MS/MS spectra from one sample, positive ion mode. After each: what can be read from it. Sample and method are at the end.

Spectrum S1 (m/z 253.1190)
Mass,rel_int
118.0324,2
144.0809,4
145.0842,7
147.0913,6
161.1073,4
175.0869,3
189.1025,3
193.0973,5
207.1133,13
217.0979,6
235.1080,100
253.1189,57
Likely formula C12H16N2O4 ([M+H]+, ion C12H17N2O4+). (p = 0.96). Eluted at 6.2 min.
Chance of each structure for C12H16N2O4 [M+H]+: 3-ethyl-2,5-pyrazinedipropanoic acid, CCc1nc(CCC(=O)O)cnc1CCC(=O)O 0.19; Cc1nc(CCC(=O)O)c(C)nc1CCC(=O)O 0.13; OCC1Cc2nc3c(nc2CO1)C(CO)OCC3 0.05; something else 0.63
Annotated peaks: 144.0809: C10H10N+; 147.0913: C9H11N2+; 193.0973: C10H13N2O2+ (loss of C2H4O2); 207.1133: C11H15N2O2+ (loss of CH2O2); 217.0979: C12H13N2O2+ (loss of 2 H2O); 235.1080: C12H15N2O3+ (loss of H2O); 253.1189: C12H17N2O4+ precursor

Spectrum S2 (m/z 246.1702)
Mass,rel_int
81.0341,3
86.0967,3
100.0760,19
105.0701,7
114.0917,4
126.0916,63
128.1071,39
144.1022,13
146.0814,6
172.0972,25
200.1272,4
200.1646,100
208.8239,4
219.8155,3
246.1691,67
Ion formula C12H24NO4+; adduct and structure open. Class: Carboxylic acids and derivatives. (p = 1.00). Eluted at 6.2 min.
Annotated peaks: 100.0760: C5H10NO+; 105.0701: C8H9+; 126.0916: C7H12NO+; 128.1071: C7H14NO+; 144.1022: C7H14NO2+; 146.0814: C6H12NO3+; 172.0972: C8H14NO3+ (loss of C4H10O); 200.1646: C11H22NO2+ (loss of CH2O2); 246.1691: C12H24NO4+ precursor

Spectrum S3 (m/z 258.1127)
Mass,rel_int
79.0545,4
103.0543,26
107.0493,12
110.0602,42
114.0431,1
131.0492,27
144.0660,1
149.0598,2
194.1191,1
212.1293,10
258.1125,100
Ion formula C15H16NO3+; adduct and structure open. (p = 1.00). Eluted at 6.3 min.
Annotated peaks: 79.0545: C6H7+; 103.0543: C8H7+; 107.0493: C7H7O+; 110.0602: C6H8NO+; 131.0492: C9H7O+; 258.1125: C15H16NO3+ precursor

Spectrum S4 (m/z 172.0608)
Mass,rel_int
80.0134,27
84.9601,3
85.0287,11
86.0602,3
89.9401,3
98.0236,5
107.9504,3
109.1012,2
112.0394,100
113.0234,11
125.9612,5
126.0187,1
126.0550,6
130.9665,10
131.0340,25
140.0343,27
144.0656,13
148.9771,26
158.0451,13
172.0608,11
Ion formula C7H10NO4+; adduct and structure open. Class: Carboxylic acids and derivatives. (p = 1.00). Eluted at 6.3 min.
Annotated peaks: 80.0134: C4H2NO+ (loss of C3H8O3); 85.0287: C4H5O2+ (loss of C3H5NO2); 98.0236: C4H4NO2+ (loss of C3H6O2); 112.0394: C5H6NO2+ (loss of C2H4O2); 113.0234: C5H5O3+ (loss of C2H5NO); 126.0550: C6H8NO2+ (loss of CH2O2); 131.0340: C5H7O4+ (loss of C2H3N); 140.0343: C6H6NO3+ (loss of CH4O); 144.0656: C6H10NO3+ (loss of CO); 158.0451: C6H8NO4+ (loss of CH2); 172.0608: C7H10NO4+ precursor

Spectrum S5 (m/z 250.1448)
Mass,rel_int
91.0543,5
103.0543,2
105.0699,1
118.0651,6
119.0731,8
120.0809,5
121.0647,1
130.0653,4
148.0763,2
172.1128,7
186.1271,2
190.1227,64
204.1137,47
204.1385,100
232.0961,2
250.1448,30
Ion formula C14H20NO3+; adduct and structure open. (p = 1.00). Eluted at 6.3 min.
Annotated peaks: 91.0543: C7H7+; 118.0651: C8H8N+; 120.0809: C8H10N+; 130.0653: C9H8N+; 172.1128: C12H14N+ (loss of C2H6O3); 190.1227: C12H16NO+ (loss of C2H4O2); 204.1137: C13H16O2+•; 204.1385: C13H18NO+ (loss of CH2O2); 250.1448: C14H20NO3+ precursor

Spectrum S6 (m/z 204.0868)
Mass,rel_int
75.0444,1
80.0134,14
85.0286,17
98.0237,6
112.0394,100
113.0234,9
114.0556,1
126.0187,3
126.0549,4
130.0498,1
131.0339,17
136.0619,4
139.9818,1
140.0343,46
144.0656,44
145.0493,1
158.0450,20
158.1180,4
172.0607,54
Ion formula C8H14NO5+; adduct and structure open. (p = 0.99). Eluted at 6.3 min.
Annotated peaks: 80.0134: C4H2NO+; 85.0286: C4H5O2+; 98.0237: C4H4NO2+; 112.0394: C5H6NO2+ (loss of C3H8O3); 113.0234: C5H5O3+ (loss of C3H9NO2); 131.0339: C5H7O4+ (loss of C3H7NO); 140.0343: C6H6NO3+ (loss of C2H8O2); 144.0656: C6H10NO3+ (loss of C2H4O2); 158.0450: C6H8NO4+ (loss of C2H6O); 172.0607: C7H10NO4+ (loss of CH4O)

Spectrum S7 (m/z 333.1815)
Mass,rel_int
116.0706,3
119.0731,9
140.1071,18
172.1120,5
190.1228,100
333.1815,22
Likely formula C18H24N2O4 ([M+H]+, ion C18H25N2O4+). Class: Carboxylic acids and derivatives. (p = 0.91). Eluted at 6.3 min.
Annotated peaks: 140.1071: C8H14NO+; 172.1120: C12H14N+; 190.1228: C12H16NO+; 333.1815: C18H25N2O4+ precursor

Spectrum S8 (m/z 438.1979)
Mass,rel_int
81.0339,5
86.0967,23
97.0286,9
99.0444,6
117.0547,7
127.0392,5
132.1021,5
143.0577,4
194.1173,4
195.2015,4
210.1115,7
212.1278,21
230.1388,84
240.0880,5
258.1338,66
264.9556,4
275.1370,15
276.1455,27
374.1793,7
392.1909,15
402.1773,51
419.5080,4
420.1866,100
Ion formula C18H32NO11+; adduct and structure open. (p = 0.99). Eluted at 6.4 min.
Annotated peaks: 81.0339: C5H5O+; 86.0967: C5H12N+; 97.0286: C5H5O2+; 99.0444: C5H7O2+; 117.0547: C5H9O3+; 127.0392: C6H7O3+; 132.1021: C6H14NO2+; 210.1115: C11H16NO3+; 212.1278: C11H18NO3+; 230.1388: C11H20NO4+; 240.0880: C11H14NO5+; 258.1338: C12H20NO5+; 276.1455: C12H22NO6+; 392.1909: C17H30NO9+ (loss of CH2O2); 402.1773: C18H28NO9+ (loss of 2 H2O); 420.1866: C18H30NO10+ (loss of H2O)

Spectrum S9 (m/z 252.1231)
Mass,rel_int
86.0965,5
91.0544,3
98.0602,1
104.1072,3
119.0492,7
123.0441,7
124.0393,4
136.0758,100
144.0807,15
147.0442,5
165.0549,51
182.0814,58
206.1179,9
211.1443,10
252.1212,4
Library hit: Tyr-C4:0; C13H17NO4; [M+H]+; CCCC(=O)NC(Cc1ccc(O)cc1)C(=O)O. Eluted at 6.4 min.
Annotated peaks: 91.0544: C7H7+ benzyl/tropylium; 119.0492: C8H7O+; 123.0441: C7H7O2+; 136.0758: C8H10NO+ tyrosine immonium; 147.0442: C9H7O2+; 165.0549: C9H9O3+ (loss of C4H9NO); 182.0814: C9H12NO3+ (loss of C4H6O); 206.1179: C12H16NO2+ (loss of CH2O2); 252.1212: C13H18NO4+ precursor

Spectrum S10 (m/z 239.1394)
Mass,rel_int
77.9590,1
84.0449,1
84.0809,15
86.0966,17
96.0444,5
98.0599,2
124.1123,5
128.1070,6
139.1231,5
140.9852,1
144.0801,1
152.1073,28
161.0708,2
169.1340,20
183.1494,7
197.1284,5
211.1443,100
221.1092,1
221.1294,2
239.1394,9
Ion formula C12H19N2O3+; adduct and structure open. (p = 0.94). Eluted at 6.4 min.
Annotated peaks: 84.0809: C5H10N+; 86.0966: C5H12N+; 96.0444: C5H6NO+; 124.1123: C8H14N+; 128.1070: C7H14NO+; 139.1231: C8H15N2+; 152.1073: C9H14NO+ (loss of C3H5NO2); 169.1340: C9H17N2O+ (loss of C3H2O2); 183.1494: C10H19N2O+ (loss of C2O2); 197.1284: C10H17N2O2+ (loss of C2H2O); 211.1443: C11H19N2O2+ (loss of CO); 239.1394: C12H19N2O3+ precursor

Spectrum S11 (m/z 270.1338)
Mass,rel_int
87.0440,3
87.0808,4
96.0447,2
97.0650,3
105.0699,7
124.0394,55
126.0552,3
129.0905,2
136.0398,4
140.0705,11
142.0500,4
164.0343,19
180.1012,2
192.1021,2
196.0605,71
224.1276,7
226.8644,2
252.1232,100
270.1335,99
Likely formula C13H19NO5 ([M+H]+, ion C13H20NO5+). Class: Carboxylic acids and derivatives. (p = 0.87). Eluted at 6.5 min.
Chance of each structure for C13H19NO5 [M+H]+: COC(O)(CC(C)C)C1Oc2cc(C)[nH]c(=O)c2O1 0.13; something else 0.87
Annotated peaks: 105.0699: C8H9+; 124.0394: C6H6NO2+; 136.0398: C7H6NO2+; 140.0705: C7H10NO2+; 196.0605: C9H10NO4+ (loss of C4H10O); 224.1276: C12H18NO3+ (loss of CH2O2); 252.1232: C13H18NO4+ (loss of H2O); 270.1335: C13H20NO5+ precursor

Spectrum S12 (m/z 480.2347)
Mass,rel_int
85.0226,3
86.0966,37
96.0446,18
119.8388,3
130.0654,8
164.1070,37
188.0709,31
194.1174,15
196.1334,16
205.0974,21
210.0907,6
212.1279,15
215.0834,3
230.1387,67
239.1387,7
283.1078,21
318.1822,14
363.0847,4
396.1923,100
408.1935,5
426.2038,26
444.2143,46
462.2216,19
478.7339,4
Likely formula C23H33N3O8 ([M+H]+, ion C23H34N3O8+). Class: Carboxylic acids and derivatives. (p = 0.91). Eluted at 6.5 min.
Chance of each structure for C23H33N3O8 [M+H]+: CC(C)CC(NCC(=O)C(O)C(O)C(O)CO)C(=O)NC(Cc1c[nH]c2ccccc12)C(=O)O (in silico) 0.15; CCC(C)C(NCC(=O)C(O)C(O)C(O)CO)C(=O)NC(Cc1c[nH]c2ccccc12)C(=O)O (in silico) 0.04; something else 0.81
Annotated peaks: 86.0966: C5H12N+; 96.0446: C5H6NO+; 130.0654: C9H8N+; 164.1070: C10H14NO+; 188.0709: C11H10NO2+; 194.1174: C11H16NO2+; 196.1334: C11H18NO2+; 205.0974: C11H13N2O2+; 210.0907: C14H12NO+; 212.1279: C11H18NO3+; 230.1387: C11H20NO4+; 239.1387: C12H19N2O3+; 318.1822: C17H24N3O3+; 396.1923: C22H26N3O4+ (loss of CH8O4); 408.1935: C23H26N3O4+ (loss of H8O4); 426.2038: C23H28N3O5+ (loss of 3 H2O); 444.2143: C23H30N3O6+ (loss of 2 H2O); 462.2216: C23H32N3O7+ (loss of H2O)

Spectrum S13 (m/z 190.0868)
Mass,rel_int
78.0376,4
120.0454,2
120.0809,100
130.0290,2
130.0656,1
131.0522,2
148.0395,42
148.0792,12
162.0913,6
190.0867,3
Ion formula C11H12NO2+; adduct and structure open. (p = 1.00). Eluted at 6.6 min.
Chance of each structure: N-acetylphenylalanine, CC(=O)NC(Cc1ccccc1)C(=O)O as [M+H-H2O]+ 0.30; 4-benzyl-2-methyl-4H-1,3-oxazol-5-one, CC1=NC(Cc2ccccc2)C(=O)O1 as [M+H]+ 0.05; something else 0.65
Annotated peaks: 120.0809: C8H10N+ (loss of C3H2O2); 148.0395: C8H6NO2+ (loss of C3H6); 162.0913: C10H12NO+ (loss of CO); 190.0867: C11H12NO2+ precursor

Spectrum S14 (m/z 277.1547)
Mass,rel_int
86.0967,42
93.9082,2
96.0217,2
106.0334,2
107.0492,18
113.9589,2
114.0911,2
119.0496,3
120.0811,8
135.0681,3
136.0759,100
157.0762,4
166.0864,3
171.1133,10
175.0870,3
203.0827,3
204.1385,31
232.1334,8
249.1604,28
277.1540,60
[M+H]+ of C15H20N2O3. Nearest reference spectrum Cyclo(Tyr-Leu), N1C(=O)C(Cc2ccc(O)cc2)NC(=O)C1CC(C)C; the fit is partial, so an isomer is as likely. Eluted at 6.6 min.
Annotated peaks: 86.0967: C5H12N+; 107.0492: C7H7O+; 136.0759: C8H10NO+; 171.1133: C8H15N2O2+; 232.1334: C14H18NO2+ (loss of CH3NO); 249.1604: C14H21N2O2+ (loss of CO); 277.1540: C15H21N2O3+ precursor

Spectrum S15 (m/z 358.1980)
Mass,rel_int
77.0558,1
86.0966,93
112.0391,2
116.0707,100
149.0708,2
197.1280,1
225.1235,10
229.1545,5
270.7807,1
Likely formula C16H27N3O6 ([M+H]+, ion C16H28N3O6+). Class: Carboxylic acids and derivatives. (p = 0.97). Eluted at 6.6 min.
Chance of each structure for C16H27N3O6 [M+H]+: CCC(C)C(NC(=O)C(CO)NC(C)=O)C(=O)N1CCCC1C(=O)O (in silico) 0.12; something else 0.88
Annotated peaks: 86.0966: C5H12N+; 116.0707: C5H10NO2+; 225.1235: C11H17N2O3+; 229.1545: C11H21N2O3+

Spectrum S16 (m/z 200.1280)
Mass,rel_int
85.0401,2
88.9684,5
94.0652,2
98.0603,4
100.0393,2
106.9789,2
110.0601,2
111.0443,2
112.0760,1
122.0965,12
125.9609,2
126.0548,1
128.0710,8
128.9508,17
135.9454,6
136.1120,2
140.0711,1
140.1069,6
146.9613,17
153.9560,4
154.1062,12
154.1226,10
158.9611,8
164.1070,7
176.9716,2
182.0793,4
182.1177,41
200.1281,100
Ion formula C10H18NO3+; adduct and structure open. (p = 0.97). Eluted at 6.7 min.
Annotated peaks: 94.0652: C6H8N+; 98.0603: C5H8NO+; 100.0393: C4H6NO2+; 110.0601: C6H8NO+ (loss of C4H10O2); 111.0443: C6H7O2+ (loss of C4H11NO); 122.0965: C8H12N+ (loss of C2H6O3); 128.0710: C6H10NO2+ (loss of C4H8O); 136.1120: C9H14N+ (loss of CH2O2 + H2O); 140.1069: C8H14NO+ (loss of C2H4O2); 154.1226: C9H16NO+ (loss of CH2O2); 164.1070: C10H14NO+ (loss of 2 H2O); 182.1177: C10H16NO2+ (loss of H2O); 200.1281: C10H18NO3+ precursor

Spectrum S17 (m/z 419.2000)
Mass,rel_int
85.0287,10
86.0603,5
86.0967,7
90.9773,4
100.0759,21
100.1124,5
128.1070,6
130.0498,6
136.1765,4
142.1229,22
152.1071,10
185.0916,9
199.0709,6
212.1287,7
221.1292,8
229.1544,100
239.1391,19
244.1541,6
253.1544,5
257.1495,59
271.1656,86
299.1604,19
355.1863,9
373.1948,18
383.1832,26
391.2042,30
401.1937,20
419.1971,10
Ion formula C18H31N2O9+; adduct and structure open. (p = 0.97). Eluted at 6.7 min.
Annotated peaks: 85.0287: C4H5O2+; 86.0603: C4H8NO+; 86.0967: C5H12N+; 100.0759: C5H10NO+; 100.1124: C6H14N+; 128.1070: C7H14NO+; 130.0498: C5H8NO3+; 142.1229: C8H16NO+; 152.1071: C9H14NO+; 185.0916: C8H13N2O3+; 199.0709: C8H11N2O4+; 212.1287: C11H18NO3+; 221.1292: C12H17N2O2+; 229.1544: C11H21N2O3+; 239.1391: C12H19N2O3+; 244.1541: C12H22NO4+; 253.1544: C13H21N2O3+; 257.1495: C12H21N2O4+; 271.1656: C13H23N2O4+; 299.1604: C14H23N2O5+; 355.1863: C17H27N2O6+ (loss of CH2O2 + H2O); 373.1948: C17H29N2O7+ (loss of CH2O2); 383.1832: C18H27N2O7+ (loss of 2 H2O); 401.1937: C18H29N2O8+ (loss of H2O)

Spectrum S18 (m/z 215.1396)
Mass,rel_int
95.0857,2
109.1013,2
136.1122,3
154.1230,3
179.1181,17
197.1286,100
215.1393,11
[M+H]+, C10H18N2O3, CC1NC(=O)NC1CCCCCC(=O)O, Dethiobiotin [level 2]. Belongs to Fatty Acyls. Eluted at 6.8 min.
Annotated peaks: 95.0857: C7H11+; 109.1013: C8H13+; 136.1122: C9H14N+ (loss of CH5NO3); 154.1230: C9H16NO+ (loss of CH3NO2); 179.1181: C10H15N2O+ (loss of 2 H2O); 197.1286: C10H17N2O2+ (loss of H2O); 215.1393: C10H19N2O3+ precursor

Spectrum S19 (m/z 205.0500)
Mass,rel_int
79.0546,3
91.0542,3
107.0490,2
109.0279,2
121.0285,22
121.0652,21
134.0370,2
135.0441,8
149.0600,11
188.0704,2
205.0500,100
Likely formula C11H8O4 ([M+H]+, ion C11H9O4+). (p = 0.74). Eluted at 6.9 min.
Chance of each structure for C11H8O4 [M+H]+: 3-hydroxy-2-(4-hydroxyphenyl)pyran-4-one, O=c1ccoc(-c2ccc(O)cc2)c1O 0.05; 6-[(E)-2-(furan-2-yl)ethenyl]-4-hydroxypyran-2-one, O=c1cc(O)cc(C=Cc2ccco2)o1 0.05; something else 0.90
Annotated peaks: 91.0542: C7H7+; 107.0490: C7H7O+ (loss of C4H2O3); 109.0279: C6H5O2+ (loss of C5H4O2); 121.0285: C7H5O2+ (loss of C4H4O2); 121.0652: C8H9O+ (loss of C3O3); 135.0441: C8H7O2+ (loss of C3H2O2); 149.0600: C9H9O2+ (loss of C2O2); 205.0500: C11H9O4+ precursor

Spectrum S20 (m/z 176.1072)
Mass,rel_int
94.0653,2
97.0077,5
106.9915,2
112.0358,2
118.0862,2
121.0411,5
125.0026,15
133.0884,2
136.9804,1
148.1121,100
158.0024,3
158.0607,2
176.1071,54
Ion formula C11H14NO+; adduct and structure open. (p = 0.99). Eluted at 6.9 min.
Annotated peaks: 148.1121: C10H14N+ (loss of CO); 176.1071: C11H14NO+ precursor

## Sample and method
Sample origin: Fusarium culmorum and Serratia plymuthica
Acquired on: Q-Exactive
Preparation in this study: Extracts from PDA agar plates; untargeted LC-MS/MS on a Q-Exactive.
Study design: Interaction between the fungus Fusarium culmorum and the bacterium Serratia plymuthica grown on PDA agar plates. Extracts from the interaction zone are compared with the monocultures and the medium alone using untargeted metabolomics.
Medium: PDA agar
Treatment: co-culture interaction zone
Data set: Fusarium - Serratia Interaction
